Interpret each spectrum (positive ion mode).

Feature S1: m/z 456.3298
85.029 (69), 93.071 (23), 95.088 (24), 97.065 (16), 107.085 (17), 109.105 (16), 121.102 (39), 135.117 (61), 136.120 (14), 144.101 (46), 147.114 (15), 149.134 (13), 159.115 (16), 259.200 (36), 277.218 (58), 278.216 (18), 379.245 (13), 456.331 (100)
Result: Fragments are those of a acylcarnitine. Mass fits CAR 18:2;O2, C25H45NO6, as [M+H]+. Elutes at 360 s.

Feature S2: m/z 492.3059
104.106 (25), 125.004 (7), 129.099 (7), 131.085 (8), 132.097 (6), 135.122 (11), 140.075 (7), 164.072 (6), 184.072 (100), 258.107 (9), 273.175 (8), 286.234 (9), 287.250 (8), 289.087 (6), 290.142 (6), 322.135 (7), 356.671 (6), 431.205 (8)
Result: [M+H]+ of LPC 16:2, C24H46NO7P (rule-based lipid annotation). Double-bond position and branching are not determined. Elutes at 357 s.

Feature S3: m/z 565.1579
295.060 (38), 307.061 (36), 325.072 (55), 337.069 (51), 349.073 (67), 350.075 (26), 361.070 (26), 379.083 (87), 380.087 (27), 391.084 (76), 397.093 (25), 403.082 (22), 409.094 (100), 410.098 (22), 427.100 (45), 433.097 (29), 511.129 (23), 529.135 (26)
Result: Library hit: Isoschaftoside; C26H28O14; [M+H]+; C1OC(c2c(O)c(C3OC(CO)C(O)C(O)C3O)c3oc(-c4ccc(O)cc4)cc(=O)c3c2O)C(O)C(O)C1O. (Phenylpropanoids and polyketides / Flavonoids). Elutes at 199 s.

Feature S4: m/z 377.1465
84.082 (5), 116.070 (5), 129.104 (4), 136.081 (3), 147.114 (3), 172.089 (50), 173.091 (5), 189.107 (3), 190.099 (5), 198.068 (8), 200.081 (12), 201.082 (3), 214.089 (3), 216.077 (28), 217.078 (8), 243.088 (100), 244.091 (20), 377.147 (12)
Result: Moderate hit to Riboflavin, Cc1cc2nc3c(O)nc(=O)nc-3n(CC(O)C(O)C(O)CO)c2cc1C; C17H20N4O6 as [M+H]+. The formula is firmer than the structure. Compound class: Organoheterocyclic compounds > Pteridines and derivatives. Elutes at 190 s.

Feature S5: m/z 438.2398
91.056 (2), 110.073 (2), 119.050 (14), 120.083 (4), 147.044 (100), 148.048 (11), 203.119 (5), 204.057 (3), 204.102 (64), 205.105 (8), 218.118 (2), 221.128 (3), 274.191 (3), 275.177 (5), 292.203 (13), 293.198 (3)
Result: C25H31N3O4, [M+H]+: Dicoumaroyl Spermidine or an isomer (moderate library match). O=C(C=Cc1ccc(O)cc1)NCCCCNCCCNC(=O)C=Cc1ccc(O)cc1. Belongs to Benzene and substituted derivatives. Elutes at 251 s.

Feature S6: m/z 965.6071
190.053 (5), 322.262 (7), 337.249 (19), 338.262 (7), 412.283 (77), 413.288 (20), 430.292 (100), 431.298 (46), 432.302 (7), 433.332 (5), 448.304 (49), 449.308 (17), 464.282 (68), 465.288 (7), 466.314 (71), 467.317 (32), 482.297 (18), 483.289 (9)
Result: Unassigned. Elutes at 297 s.

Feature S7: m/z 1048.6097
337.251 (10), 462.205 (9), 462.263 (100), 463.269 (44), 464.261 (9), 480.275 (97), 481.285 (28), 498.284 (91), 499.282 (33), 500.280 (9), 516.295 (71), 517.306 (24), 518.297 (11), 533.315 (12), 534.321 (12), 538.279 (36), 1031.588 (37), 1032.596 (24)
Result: The ion is C52H94N3O14S2+. Another ion of the same compound would help confirm this. Elutes at 272 s.

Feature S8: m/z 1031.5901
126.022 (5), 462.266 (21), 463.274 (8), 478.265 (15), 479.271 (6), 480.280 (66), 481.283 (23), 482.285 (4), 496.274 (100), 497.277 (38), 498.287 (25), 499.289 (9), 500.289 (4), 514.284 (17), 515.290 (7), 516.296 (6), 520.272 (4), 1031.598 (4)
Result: The ion is C52H91N2O14S2+. Class: Steroids and steroid derivatives. Elutes at 254 s.
Structure candidates for C26H45NO7S [2M+H]+, most likely first: taurohyocholic acid, CC(CCC(=O)NCCS(=O)(=O)O)C1CCC2C3C(O)C(O)C4CC(O)CCC4(C)C3CCC12C (30%) | Taurocholic acid, CC(CCC(=O)NCCS(=O)(=O)O)C1CCC2C3C(O)CC4CC(O)CCC4(C)C3CC(O)C12C (13%) | none of these (57%)

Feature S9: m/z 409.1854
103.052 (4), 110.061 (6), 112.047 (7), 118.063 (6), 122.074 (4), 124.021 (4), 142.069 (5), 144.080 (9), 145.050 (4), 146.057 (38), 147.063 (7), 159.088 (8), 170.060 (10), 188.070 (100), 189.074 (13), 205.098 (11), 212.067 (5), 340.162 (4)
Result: Assigned ions: 205.098 C11H13N2O2+, 188.070 C11H10NO2+. The ion is C22H25N4O4+. Class: Indoles and derivatives. Elutes at 144 s.
Structure candidates for C11H12N2O2 [2M+H]+, most likely first: Tryptophan, NC(Cc1c[nH]c2ccccc12)C(=O)O (30%) | none of these (70%)

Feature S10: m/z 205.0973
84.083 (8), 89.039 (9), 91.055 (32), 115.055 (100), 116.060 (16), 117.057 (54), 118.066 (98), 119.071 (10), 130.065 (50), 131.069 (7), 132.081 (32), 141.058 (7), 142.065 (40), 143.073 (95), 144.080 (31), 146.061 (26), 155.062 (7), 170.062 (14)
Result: [M+H]+, C11H12N2O2, NC(Cc1c[nH]c2ccccc12)C(=O)O, Tryptophan [level 2]. (Organoheterocyclic compounds / Indoles and derivatives). Elutes at 184 s.

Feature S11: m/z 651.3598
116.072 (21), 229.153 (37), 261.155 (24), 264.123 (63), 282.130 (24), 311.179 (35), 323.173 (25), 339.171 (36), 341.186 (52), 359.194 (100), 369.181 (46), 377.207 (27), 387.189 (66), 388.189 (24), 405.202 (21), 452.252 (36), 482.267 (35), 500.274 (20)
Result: Likely formula C32H50N4O10 ([M+H]+, ion C32H51N4O10+). Class: Carboxylic acids and derivatives. Elutes at 262 s.
Structure candidates for C32H50N4O10 [M+H]+, most likely first: CC(C)CC(NC(=O)C(Cc1ccccc1)NCC(=O)C(O)C(O)C(O)CO)C(=O)NC(CC(C)C)C(=O)N1CCCC1C(=O)O (in silico) (18%) | none of these (82%)

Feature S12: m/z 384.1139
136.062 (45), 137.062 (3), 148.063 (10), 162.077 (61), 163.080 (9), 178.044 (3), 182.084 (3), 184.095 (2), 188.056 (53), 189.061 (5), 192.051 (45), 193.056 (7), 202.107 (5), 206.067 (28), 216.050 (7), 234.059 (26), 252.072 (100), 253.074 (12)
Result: S-N6-succinyladenosine, C14H17N5O8, [M+H]+, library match (level 2). SMILES O=C(O)CC(Nc1ncnc2c1ncn2C1OC(CO)C(O)C1O)C(=O)O. (Nucleosides, nucleotides, and analogues > Purine nucleosides). Elutes at 139 s.

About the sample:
Sample origin: Mus musculus
Acquired on: maXis
Preparation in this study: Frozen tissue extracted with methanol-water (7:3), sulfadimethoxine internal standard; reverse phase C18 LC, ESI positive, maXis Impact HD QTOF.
This injection: material: ileum; treatment: gavage of Tyrosocholic acid; method: C18 reverse phase, ESI positive, maXis Impact HD; health: healthy; extract: methanol-water (7:3); background: antibiotic treated (ampicillin, vancomycin, neomycin, metronidazole)
Data set: Antibiotic Mice All Tissue
Keywords: Antibiotics, Bile Acids, Mice tissue
